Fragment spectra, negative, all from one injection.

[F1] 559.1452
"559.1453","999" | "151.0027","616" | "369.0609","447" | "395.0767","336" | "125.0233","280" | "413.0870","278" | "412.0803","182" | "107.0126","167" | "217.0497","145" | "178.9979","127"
Ion C27H27O13-, likely [M-H]- of C27H28O13; structure open. Collision energy 27.5.

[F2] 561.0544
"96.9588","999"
Not annotated. Collision energy 27.5.

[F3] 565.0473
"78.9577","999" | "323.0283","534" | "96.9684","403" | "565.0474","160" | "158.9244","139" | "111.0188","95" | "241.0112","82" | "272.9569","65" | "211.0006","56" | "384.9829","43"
Neutral formula C15H24N2O17P2 ([M-H]-); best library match Uridine diphosphate glucose, SMILES O=c1ccn(C2OC(COP(=O)(O)OP(=O)(O)OC3OC(CO)C(O)C(O)C3O)C(O)C2O)c(=O)[nH]1. Regioisomers cannot be ruled out by MS2. (Pyrimidine nucleotides). Collision energy 27.5.

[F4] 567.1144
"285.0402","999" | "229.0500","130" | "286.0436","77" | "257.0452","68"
Not annotated. Collision energy 27.5.

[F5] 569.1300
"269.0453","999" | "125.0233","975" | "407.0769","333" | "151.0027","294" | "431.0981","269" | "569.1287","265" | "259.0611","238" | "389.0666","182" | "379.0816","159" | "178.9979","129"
Composition C28H25O13-; not identified further. Collision energy 27.5.

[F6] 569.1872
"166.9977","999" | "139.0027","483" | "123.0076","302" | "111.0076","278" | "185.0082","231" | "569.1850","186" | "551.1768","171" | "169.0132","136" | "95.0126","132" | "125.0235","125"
Fragment formulas: 551.1768 C26H31O13-, 185.0082 C7H5O6-, 125.0235 C6H5O3-. Ion C26H33O14-, likely [M-H]- of C26H34O14; structure open. Collision energy 27.5.

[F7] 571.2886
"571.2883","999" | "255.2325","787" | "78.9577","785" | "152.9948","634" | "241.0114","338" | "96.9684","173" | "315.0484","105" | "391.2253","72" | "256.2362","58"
Level 3: LPI 16:0 | C25H49O12P | [M-H]-. Branching and the place of the chain on the backbone are not determined. Collision energy 27.5.

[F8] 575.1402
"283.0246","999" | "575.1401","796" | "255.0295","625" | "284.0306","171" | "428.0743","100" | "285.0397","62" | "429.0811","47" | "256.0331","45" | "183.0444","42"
Main product ions: 285.0397 C15H9O6-, 183.0444 C12H7O2-. Ion C27H27O14-, likely [M-H]- of C27H28O14; structure open. Class: Flavonoids. Collision energy 27.5.

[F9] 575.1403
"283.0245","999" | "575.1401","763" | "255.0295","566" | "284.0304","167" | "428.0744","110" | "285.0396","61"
Ion C27H27O14-, likely [M-H]- of C27H28O14; structure open. Class: Flavonoids. Collision energy 27.5.

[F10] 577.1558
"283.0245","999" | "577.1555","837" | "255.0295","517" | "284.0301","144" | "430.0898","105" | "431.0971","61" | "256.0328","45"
[M-H]- of C27H30O14: Kaempferitrin, CC1OC(Oc2cc(O)c3c(=O)c(OC4OC(C)C(O)C(O)C4O)c(-c4ccc(O)cc4)oc3c2)C(O)C(O)C1O, or an isomer much like it. Class: Flavonoids. Collision energy 27.5.
Possible structures for C27H30O14 [M-H]- (probability): Kaempferitrin, CC1OC(Oc2cc(O)c3c(=O)c(OC4OC(C)C(O)C(O)C4O)c(-c4ccc(O)cc4)oc3c2)C(O)C(O)C1O (19%) | something else (81%)

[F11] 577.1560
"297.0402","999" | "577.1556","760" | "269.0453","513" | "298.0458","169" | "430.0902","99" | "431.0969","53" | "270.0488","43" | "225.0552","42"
Ion C27H29O14-, likely [M-H]- of C27H30O14; structure open. Class: Flavonoids. Collision energy 27.5.

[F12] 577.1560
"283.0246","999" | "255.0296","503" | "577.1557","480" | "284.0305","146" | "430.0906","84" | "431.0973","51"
[M-H]- of C27H30O14: Kaempferitrin, CC1OC(Oc2cc(O)c3c(=O)c(OC4OC(C)C(O)C(O)C4O)c(-c4ccc(O)cc4)oc3c2)C(O)C(O)C1O, or an isomer much like it. Collision energy 27.5.
Possible structures for C27H30O14 [M-H]- (probability): Kaempferitrin, CC1OC(Oc2cc(O)c3c(=O)c(OC4OC(C)C(O)C(O)C4O)c(-c4ccc(O)cc4)oc3c2)C(O)C(O)C1O (19%) | something else (81%)

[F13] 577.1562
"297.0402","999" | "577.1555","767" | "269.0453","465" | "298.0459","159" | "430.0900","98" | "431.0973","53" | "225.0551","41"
Ion C27H29O14-, likely [M-H]- of C27H30O14; structure open. Class: Flavonoids. Collision energy 27.5.

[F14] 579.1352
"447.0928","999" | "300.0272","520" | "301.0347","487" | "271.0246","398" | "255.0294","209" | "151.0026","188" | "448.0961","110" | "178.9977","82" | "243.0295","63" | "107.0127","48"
Ion C26H27O15-, likely [M-H]- of C26H28O15; structure open. Class: Flavonoids. Collision energy 27.5.

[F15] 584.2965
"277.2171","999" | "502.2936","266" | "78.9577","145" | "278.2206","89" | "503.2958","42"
Unassigned. Collision energy 27.5.

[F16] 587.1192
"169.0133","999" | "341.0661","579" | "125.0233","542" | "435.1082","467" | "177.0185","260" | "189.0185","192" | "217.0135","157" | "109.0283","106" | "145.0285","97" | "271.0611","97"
Ion C31H23O12-, likely [M-H]- of C31H24O12; structure open. Collision energy 27.5.

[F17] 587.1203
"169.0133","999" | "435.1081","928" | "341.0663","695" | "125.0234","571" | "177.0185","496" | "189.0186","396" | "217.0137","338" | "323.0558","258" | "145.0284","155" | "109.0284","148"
Ion C31H23O12-, likely [M-H]- of C31H24O12; structure open. Collision energy 27.5.

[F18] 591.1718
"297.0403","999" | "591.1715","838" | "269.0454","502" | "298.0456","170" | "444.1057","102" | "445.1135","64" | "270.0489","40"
Main product ions: 297.0403 C16H9O6-, 269.0454 C15H9O5-. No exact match. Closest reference: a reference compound, COc1cc(O)c2c(=O)c(OC3OC(CO)C(O)C3OC3OC(C)C(O)C(O)C3O)c(-c3ccc(O)cc3)oc2c1 ([M-H]- 577.1563), shifted by +14.0157 (+CH2). Formula C28H32O14, [M-H]-. Likely change: one more CH2 (methylated form or homolog). The formula is firmer than the structure. Collision energy 27.5.

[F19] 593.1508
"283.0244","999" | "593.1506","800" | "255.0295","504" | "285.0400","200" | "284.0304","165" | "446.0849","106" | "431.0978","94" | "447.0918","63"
Putatively Kaempferol-3-O-glucoside-7-O-rhamnoside (C27H30O15, [M-H]-): CC1OC(Oc2cc(O)c3c(=O)c(OC4OC(CO)C(O)C(O)C4O)c(-c4ccc(O)cc4)oc3c2)C(O)C(O)C1O Isomers are not excluded. Compound class: Phenylpropanoids and polyketides > Flavonoids. Collision energy 27.5.

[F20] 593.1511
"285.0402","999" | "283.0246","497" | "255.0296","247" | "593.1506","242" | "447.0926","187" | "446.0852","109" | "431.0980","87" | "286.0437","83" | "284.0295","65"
Kaempferol-3-O-glucoside-7-O-rhamnoside, C27H30O15, [M-H]-, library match (level 2). SMILES OCC1OC(Oc2c(-c3ccc(O)cc3)oc3cc(OC4OC(C)C(O)C(O)C4O)cc(O)c3c2=O)C(O)C(O)C1O Isomers are not excluded. Compound class: Phenylpropanoids and polyketides / Flavonoids. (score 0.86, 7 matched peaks). Collision energy 27.5.

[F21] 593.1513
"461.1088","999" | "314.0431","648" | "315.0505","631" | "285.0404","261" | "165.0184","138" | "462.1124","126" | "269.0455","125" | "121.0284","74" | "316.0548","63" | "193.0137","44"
Fragment formulas: 461.1088 C22H21O11-, 315.0505 C16H11O7-, 285.0404 C15H9O6-, 269.0455 C15H9O5-, 193.0137 C9H5O5-, 165.0184 C8H5O4-. Ion C27H29O15-, likely [M-H]- of C27H30O15; structure open. Class: Flavonoids. Collision energy 27.5.
Possible structures for C27H30O15 [M-H]- (probability): Peumoside, COc1cc(O)c2c(=O)c(OC3OCC(O)C(O)C3O)c(-c3ccc(O)c(OC4OC(C)C(O)C(O)C4O)c3)oc2c1 (6%) | COc1cc(O)c2c(=O)c(OC3OC(CO)C(O)C3O)c(-c3ccc(O)c(OC4OC(C)C(O)C(O)C4O)c3)oc2c1 (5%) | Cc1c(OC2OCC(O)C(O)C2O)cc2oc(-c3ccc(O)c(O)c3)c(OC3OC(C)C(O)C(O)C3O)c(=O)c2c1O (in silico) (4%) | something else (85%)

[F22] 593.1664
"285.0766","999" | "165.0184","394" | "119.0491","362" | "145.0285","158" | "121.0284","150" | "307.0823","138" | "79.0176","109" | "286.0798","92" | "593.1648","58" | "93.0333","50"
Ion C31H29O12-, likely [M-H]- of C31H30O12; structure open. Class: Flavonoids. Collision energy 27.5.

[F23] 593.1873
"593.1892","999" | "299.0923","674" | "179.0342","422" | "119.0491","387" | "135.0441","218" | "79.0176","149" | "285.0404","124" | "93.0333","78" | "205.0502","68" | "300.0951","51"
Assigned ions: 299.0923 C17H15O5-, 285.0404 C15H9O6-, 205.0502 C11H9O4-, 179.0342 C9H7O4-. Ion C28H33O14-, likely [M-H]- of C28H34O14; structure open. Class: Flavonoids. Collision energy 27.5.

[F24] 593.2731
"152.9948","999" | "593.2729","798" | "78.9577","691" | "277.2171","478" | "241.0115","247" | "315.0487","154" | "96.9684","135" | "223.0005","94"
Lipid: LPI 18:3 (C27H47O12P, [M-H]-). Double-bond position and branching are not determined. Collision energy 27.5.

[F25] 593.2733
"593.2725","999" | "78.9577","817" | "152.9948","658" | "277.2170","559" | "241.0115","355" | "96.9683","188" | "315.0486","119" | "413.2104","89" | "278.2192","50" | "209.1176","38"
Main product ions: 413.2104 C21H34O6P-, 315.0486 C9H16O10P-, 277.2170 C18H29O2-, 241.0115 C6H10O8P-, 209.1176 C12H17O3-. Level 3: LPI 18:3 | C27H47O12P | [M-H]-. Double-bond position and branching are not determined. Collision energy 27.5.

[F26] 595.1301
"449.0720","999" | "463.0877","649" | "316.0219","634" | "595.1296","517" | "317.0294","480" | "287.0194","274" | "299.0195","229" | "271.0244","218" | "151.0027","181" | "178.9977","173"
Ion C26H27O16-, likely [M-H]- of C26H28O16; structure open. Collision energy 27.5.

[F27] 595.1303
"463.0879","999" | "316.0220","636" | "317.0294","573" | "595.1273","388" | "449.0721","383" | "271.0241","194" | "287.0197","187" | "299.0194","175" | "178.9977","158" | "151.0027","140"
Main product ions: 463.0879 C21H19O12-, 449.0721 C20H17O12-, 317.0294 C15H9O8-. Ion C26H27O16-, likely [M-H]- of C26H28O16; structure open. Collision energy 27.5.

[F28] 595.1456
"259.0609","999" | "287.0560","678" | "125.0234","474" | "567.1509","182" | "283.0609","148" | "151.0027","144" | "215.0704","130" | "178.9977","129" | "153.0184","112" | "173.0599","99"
Ion C30H27O13-, likely [M-H]- of C30H28O13; structure open. Class: Flavonoids. Collision energy 27.5.
Possible structures for C30H28O13 [M-H]- (probability): O=C(C=Cc1ccc(O)cc1)OCC1OC(Oc2cc(O)c3c(c2)OC(c2ccc(O)cc2)C(O)C3=O)C(O)C(O)C1O (in silico) (10%) | something else (90%)

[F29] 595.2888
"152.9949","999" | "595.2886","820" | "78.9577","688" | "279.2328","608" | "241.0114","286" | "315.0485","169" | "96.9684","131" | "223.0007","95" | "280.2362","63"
LPI 18:2, C27H49O12P, [M-H]-; lysophosphatidylinositol by its class-specific fragments. Collision energy 27.5.

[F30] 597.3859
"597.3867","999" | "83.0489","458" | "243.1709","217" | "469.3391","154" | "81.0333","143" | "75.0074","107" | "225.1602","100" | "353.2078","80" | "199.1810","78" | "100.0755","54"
Ion C30H53N4O8-, likely [M-H]- of C30H54N4O8; structure open. Class: Fatty Acyls. Collision energy 27.5.
Possible structures for C30H54N4O8 [M-H]- (probability): O=C(O)CCCCC(=O)NCCCCCCNC(=O)CCCCC(=O)NCCCCCCNC(=O)CCCCC(=O)O (in silico) (16%) | O=C(O)CCCCCNC(=O)CCCCCNC(=O)CCCCCNC(=O)CCCCCNC(=O)CCCCC(=O)O (7%) | something else (77%)

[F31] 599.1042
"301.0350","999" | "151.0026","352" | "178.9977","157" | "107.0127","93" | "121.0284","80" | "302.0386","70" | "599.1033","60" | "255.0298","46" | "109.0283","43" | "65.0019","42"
2''-O-Galloylquercitrin, C28H24O15, [M-H]-, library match (level 2). SMILES CC1OC(Oc2c(-c3ccc(O)c(O)c3)oc3cc(O)cc(O)c3c2=O)C(OC(=O)c2cc(O)c(O)c(O)c2)C(O)C1O Isomers are not excluded. Collision energy 27.5.

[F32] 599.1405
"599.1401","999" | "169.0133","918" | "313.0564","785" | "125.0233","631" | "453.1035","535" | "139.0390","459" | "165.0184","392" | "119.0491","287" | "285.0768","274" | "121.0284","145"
Composition C29H27O14-; not identified further. Collision energy 27.5.

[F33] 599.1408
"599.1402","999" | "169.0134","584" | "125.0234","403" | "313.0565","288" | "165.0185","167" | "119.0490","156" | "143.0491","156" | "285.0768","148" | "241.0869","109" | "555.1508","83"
Fragment formulas: 555.1508 C28H27O12-, 313.0565 C13H13O9-, 285.0768 C16H13O5-, 241.0869 C15H13O3-, 169.0134 C7H5O5-, 165.0185 C8H5O4-. Composition C29H27O14-; not identified further. Collision energy 27.5.

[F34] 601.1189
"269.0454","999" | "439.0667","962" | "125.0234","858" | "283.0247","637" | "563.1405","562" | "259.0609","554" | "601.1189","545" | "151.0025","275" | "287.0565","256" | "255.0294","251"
Ion C28H25O15-, likely [M-H]- of C28H26O15; structure open. Class: Flavonoids. Collision energy 27.5.

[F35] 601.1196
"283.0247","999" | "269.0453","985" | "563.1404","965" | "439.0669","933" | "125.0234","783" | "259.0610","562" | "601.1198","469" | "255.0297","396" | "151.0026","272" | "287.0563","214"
Ion C28H25O15-, likely [M-H]- of C28H26O15; structure open. Class: Flavonoids. Collision energy 27.5.

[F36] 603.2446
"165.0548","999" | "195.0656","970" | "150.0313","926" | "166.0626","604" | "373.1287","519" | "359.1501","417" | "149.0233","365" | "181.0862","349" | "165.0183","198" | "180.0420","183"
Ion C31H39O12-, likely [M-H]- of C31H40O12; structure open. Class: Dibenzylbutane lignans. Collision energy 27.5.
Possible structures for C31H40O12 [M-H]- (probability): COc1cc(C(O)C(CO)Oc2ccc(C(O)C(CO)Oc3c(OC)cc(CCCO)cc3OC)cc2OC)ccc1O (18%) | COc1cc(C(O)C(CO)Oc2c(OC)cc(C(O)C(CO)Oc3ccc(CCCO)cc3OC)cc2OC)ccc1O (in silico) (11%) | something else (71%)

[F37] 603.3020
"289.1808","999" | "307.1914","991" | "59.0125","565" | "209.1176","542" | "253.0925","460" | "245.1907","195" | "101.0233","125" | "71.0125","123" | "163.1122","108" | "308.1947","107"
Composition C29H47O13-; not identified further. Collision energy 27.5.

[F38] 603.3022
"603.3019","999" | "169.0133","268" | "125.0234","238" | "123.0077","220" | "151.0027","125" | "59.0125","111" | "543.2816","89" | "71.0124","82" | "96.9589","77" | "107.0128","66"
Not annotated. Collision energy 27.5.

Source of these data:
Organism listed for the study: Cheniella glauca
Instrument: Q Exactive
Dataset: Reference metabolome of Cheniella glauca, several tissues, redundant spectra removed
